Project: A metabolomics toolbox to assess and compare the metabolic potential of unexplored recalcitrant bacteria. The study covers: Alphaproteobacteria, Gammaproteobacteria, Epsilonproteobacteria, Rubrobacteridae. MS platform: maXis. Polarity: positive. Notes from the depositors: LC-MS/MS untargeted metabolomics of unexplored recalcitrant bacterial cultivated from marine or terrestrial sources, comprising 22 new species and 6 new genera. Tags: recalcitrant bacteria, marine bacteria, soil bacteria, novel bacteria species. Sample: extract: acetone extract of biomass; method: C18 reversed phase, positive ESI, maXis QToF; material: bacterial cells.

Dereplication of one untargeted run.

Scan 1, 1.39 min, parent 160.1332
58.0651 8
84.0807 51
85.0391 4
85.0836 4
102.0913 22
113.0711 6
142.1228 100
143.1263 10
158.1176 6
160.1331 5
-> Ion formula C8H18NO2+; adduct and structure open.
Peaks: m/z 58.0651 C3H8N+ (C5H10O2 lost); m/z 84.0807 C5H10N+ (C3H8O2 lost); m/z 102.0913 C5H12NO+ (C3H6O lost); m/z 142.1228 C8H16NO+ (H2O lost); m/z 160.1331 precursor

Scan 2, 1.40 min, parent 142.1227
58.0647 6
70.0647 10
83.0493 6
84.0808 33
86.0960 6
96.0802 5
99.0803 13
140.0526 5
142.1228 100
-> Ion formula C8H16NO+; adduct and structure open.
Peaks: m/z 58.0647 C3H8N+ (C5H8O lost); m/z 70.0647 C4H8N+ (C4H8O lost); m/z 83.0493 C5H7O+ (C3H9N lost); m/z 84.0808 C5H10N+ (C3H6O lost); m/z 86.0960 C5H12N+ (C3H4O lost); m/z 96.0802 C6H10N+ (C2H6O lost); m/z 99.0803 C6H11O+ (C2H5N lost); m/z 142.1228 precursor

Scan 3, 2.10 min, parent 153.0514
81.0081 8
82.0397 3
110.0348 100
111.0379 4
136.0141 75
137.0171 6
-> Formula only (level 4): ion C6H8F3O+; adduct uncertain.

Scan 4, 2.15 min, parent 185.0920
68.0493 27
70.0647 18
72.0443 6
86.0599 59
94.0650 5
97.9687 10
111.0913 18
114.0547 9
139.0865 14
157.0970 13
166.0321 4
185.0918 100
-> Ion C8H13N2O3+, likely [M+H]+ of C8H12N2O3; structure open. Likely class: Carboxylic acids and derivatives.
Structure candidates for C8H12N2O3 [M+H]+, most likely first: S,R,R-cyclo(Ala, OHPro), CC1N=C(O)C2CC(O)CN2C1=O 0.47; CN1CC(=O)N2CC(O)CC2C1=O 0.08; CC1NC(=O)C2C(O)CCN2C1=O (in silico) 0.03; something else 0.42
Peaks: m/z 68.0493 C4H6N+ (C4H7NO3 lost); m/z 70.0647 C4H8N+ (C4H5NO3 lost); m/z 72.0443 C3H6NO+ (C5H7NO2 lost); m/z 86.0599 C4H8NO+ (C4H5NO2 lost); m/z 94.0650 C6H8N+ (C2H5NO3 lost); m/z 111.0913 C6H11N2+ (C2H2O3 lost); m/z 114.0547 C5H8NO2+ (C3H5NO lost); m/z 139.0865 C7H11N2O+ (CH2O2 lost); m/z 157.0970 C7H13N2O2+ (CO lost); m/z 185.0918 precursor

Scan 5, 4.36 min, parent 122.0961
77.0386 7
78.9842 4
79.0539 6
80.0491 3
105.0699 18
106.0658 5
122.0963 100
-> Ion formula C8H12N+; adduct and structure open.
Peaks: m/z 77.0386 C6H5+ (C2H7N lost); m/z 79.0539 C6H7+ (C2H5N lost); m/z 80.0491 C5H6N+ (C3H6 lost); m/z 105.0699 C8H9+ (NH3 lost); m/z 106.0658 C7H8N+ (CH4 lost); m/z 122.0963 precursor

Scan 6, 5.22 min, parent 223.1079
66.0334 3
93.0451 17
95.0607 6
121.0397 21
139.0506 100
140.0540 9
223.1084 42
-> Ion C11H15N2O3+, likely [M+H]+ of C11H14N2O3; structure open.
Peaks: m/z 93.0451 C5H5N2+ (C6H10O3 lost); m/z 95.0607 C5H7N2+ (C6H8O3 lost); m/z 121.0397 C6H5N2O+ (C5H10O2 lost); m/z 139.0506 C6H7N2O2+ (C5H8O lost); m/z 223.1084 precursor

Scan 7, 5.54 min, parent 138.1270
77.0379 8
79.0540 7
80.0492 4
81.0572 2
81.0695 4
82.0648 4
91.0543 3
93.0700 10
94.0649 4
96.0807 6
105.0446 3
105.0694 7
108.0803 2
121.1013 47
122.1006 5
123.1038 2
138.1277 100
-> Ion C9H16N+, likely [M+H]+ of C9H15N; structure open.
Peaks: m/z 79.0540 C6H7+ (C3H9N lost); m/z 80.0492 C5H6N+ (C4H10 lost); m/z 81.0695 C6H9+ (C3H7N lost); m/z 82.0648 C5H8N+ (C4H8 lost); m/z 93.0700 C7H9+ (C2H7N lost); m/z 94.0649 C6H8N+ (C3H8 lost); m/z 96.0807 C6H10N+ (C3H6 lost); m/z 108.0803 C7H10N+ (C2H6 lost); m/z 121.1013 C9H13+ (NH3 lost); m/z 138.1277 precursor

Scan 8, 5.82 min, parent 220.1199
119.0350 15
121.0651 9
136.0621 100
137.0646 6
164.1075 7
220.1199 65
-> Ion C10H14N5O+, likely [M+H]+ of C10H13N5O; structure open.
Structure candidates for C10H13N5O [M+H]+, most likely first: Zeatin, CC(=CCNc1nc[nH]c2ncnc1-2)CO 0.10; 3-(6-aminopurin-9-yl)cyclopentan-1-ol, Nc1ncnc2c1ncn2C1CCC(O)C1 0.05; something else 0.85
Peaks: m/z 119.0350 C5H3N4+ (C5H11NO lost); m/z 136.0621 C5H6N5+ (C5H8O lost); m/z 220.1199 precursor
